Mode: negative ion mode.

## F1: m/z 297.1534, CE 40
strong (>30%): 183.0126 [C8H7O3S-] 297.1537 [precursor]
medium (5-30%): 279.2243
weak (<5%): 119.0507 170.0048 195.1396 196.1430 197.0279 197.1455 278.2213
What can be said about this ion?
C16H25O3S-; most likely C16H26O3S as [M-H]-. No structure assigned. Observed at 536 s.
Possible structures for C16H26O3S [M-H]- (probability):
- 4-decylbenzenesulfonic acid, CCCCCCCCCCc1ccc(S(=O)(=O)O)cc1: 0.07
- 4-decan-3-ylbenzenesulfonic acid, CCCCCCCC(CC)c1ccc(S(=O)(=O)O)cc1: 0.05
- C10-LAS, CCCCCCC(CCC)c1ccc(S(=O)(=O)O)cc1: 0.04
- not listed: 0.84

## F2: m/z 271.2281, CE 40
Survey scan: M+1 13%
strong (>30%): 271.2283 [precursor]
medium (5-30%): 225.2231 [C15H29O-]
weak (<5%): 61.0563 99.0817 [C6H11O-] 192.8924
Best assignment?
Ion formula C16H31O3-; adduct and structure open. Observed at 547 s.

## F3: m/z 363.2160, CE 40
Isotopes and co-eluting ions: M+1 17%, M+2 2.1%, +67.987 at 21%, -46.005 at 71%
strong (>30%): 295.2285
medium (5-30%): 171.1033 [C9H15O3-] 195.1395 [C12H19O2-] 277.2180 317.2108 [C18H30NaO3-] 363.2167 [precursor]
weak (<5%): 95.0506 278.1143 345.2452 361.2012
Annotation?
Ion formula C19H32NaO5-; adduct and structure open. Another ion of the same compound would help confirm this. Observed at 536 s.

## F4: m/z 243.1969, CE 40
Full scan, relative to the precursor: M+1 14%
strong (>30%): 59.0139 [C2H3O2-] 243.1970 [precursor]
weak (<5%): 52.8981 146.9613 174.9565 209.0772 228.0535
What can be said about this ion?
Ion formula C14H27O3-; adduct and structure open. Likely class: Fatty Acyls. Observed at 540 s.

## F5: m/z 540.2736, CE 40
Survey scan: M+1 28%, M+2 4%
strong (>30%): 78.9592 [O3P-] 196.0386 [C5H11NO5P-] 343.2287 540.2737 [precursor]
medium (5-30%): 59.0139 [C2H3O2-] 69.0347 [C4H5O-] 140.0123 [C2H7NO4P-] 214.0492 [C5H13NO6P-] 281.2281 325.2184
Identity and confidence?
Ion formula C27H43NO8P-; adduct and structure open. Observed at 531 s.

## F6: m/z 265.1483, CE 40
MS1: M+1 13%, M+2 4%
strong (>30%): 96.9603 [HO4S-] 265.1483 [precursor]
weak (<5%): 79.9574
Annotation?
Dodecyl sulfate, CCCCCCCCCCCCOS(=O)(=O)O or a close isomer (C12H26O4S, [M-H]-). Observed at 534 s.
Possible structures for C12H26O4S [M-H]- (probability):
- Dodecyl sulfate, CCCCCCCCCCCCOS(=O)(=O)O: 0.91
- not listed: 0.09

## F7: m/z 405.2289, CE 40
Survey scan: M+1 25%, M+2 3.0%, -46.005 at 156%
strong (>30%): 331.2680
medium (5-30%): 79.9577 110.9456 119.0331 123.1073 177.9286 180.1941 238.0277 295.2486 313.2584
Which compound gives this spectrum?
Unassigned. Observed at 538 s.

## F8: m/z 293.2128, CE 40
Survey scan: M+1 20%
strong (>30%): 293.2129 [precursor]
medium (5-30%): 113.0976 [C7H13O-] 220.1474 221.1553 [C14H21O2-] 236.1059
weak (<5%): 57.0346 139.1134 [C9H15O-] 167.1083 [C10H15O2-] 179.1082 [C11H15O2-] 195.1395 [C12H19O2-]
What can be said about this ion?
FA 18:3;O, C18H30O3, [M-H]- (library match). Observed at 530 s.

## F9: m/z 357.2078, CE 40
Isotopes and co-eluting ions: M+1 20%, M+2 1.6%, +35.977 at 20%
strong (>30%): 93.0712 [C7H9-] 113.0248 [C5H5O3-] 121.1026 [C9H13-] 201.1654 [C15H21-] 243.1760 [C17H23O-]
medium (5-30%): 69.0347 [C4H5O-] 112.9860 295.2079 [C21H27O-] 339.1977 [C22H27O3-] 357.2090 [precursor]
What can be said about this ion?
C22H29O4-; most likely C22H30O4 as [M-H]-. No structure assigned. Observed at 543 s.

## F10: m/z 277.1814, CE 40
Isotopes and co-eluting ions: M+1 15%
strong (>30%): 233.1916 [C16H25O-] 277.1815 [precursor]
medium (5-30%): 147.0820 [C10H11O-] 191.0719 [C11H11O3-]
weak (<5%): 161.0977 [C11H13O-] 175.1130 224.0692
Annotation?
C17H25O3-; most likely C17H26O3 as [M-H]-. No structure assigned. Observed at 535 s.

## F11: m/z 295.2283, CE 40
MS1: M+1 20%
strong (>30%): 277.2179 [C18H29O2-] 295.2286 [precursor]
medium (5-30%): 171.1032 [C9H15O3-] 195.1396 [C12H19O2-]
weak (<5%): 59.0139 [C2H3O2-] 113.0976 [C7H13O-] 177.1289 179.1447 [C12H19O-] 183.1028 259.2068
Best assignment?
Ion formula C18H31O3-; adduct and structure open. Likely class: Fatty Acyls. Observed at 536 s.

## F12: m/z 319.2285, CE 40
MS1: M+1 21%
strong (>30%): 179.1083 [C11H15O2-] 319.2286 [precursor]
medium (5-30%): 59.0139 [C2H3O2-] 141.0562 163.1133 [C11H15O-] 167.1083 207.1031 [C12H15O3-] 257.2279 [C19H29-] 301.2179 [C20H29O2-]
weak (<5%): 177.1655 [C13H21-]
Identity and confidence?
Lipid FA 20:4;O (C20H32O3, [M-H]-), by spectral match. Observed at 545 s.

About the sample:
Source: Homo sapiens
Mass spectrometer: Thermo Q Exactive HF-X Orbitrap
Run details: treatment: beta-glucan plus physiologic carbon sources; method: reversed phase C18, negative mode; material: monocytes (cultured cells); chromatography: Reversed phase; ACQUITY UPLC BEH C18 (100 x 2.1mm,1.7um); sample source: Cultured cells
Dataset: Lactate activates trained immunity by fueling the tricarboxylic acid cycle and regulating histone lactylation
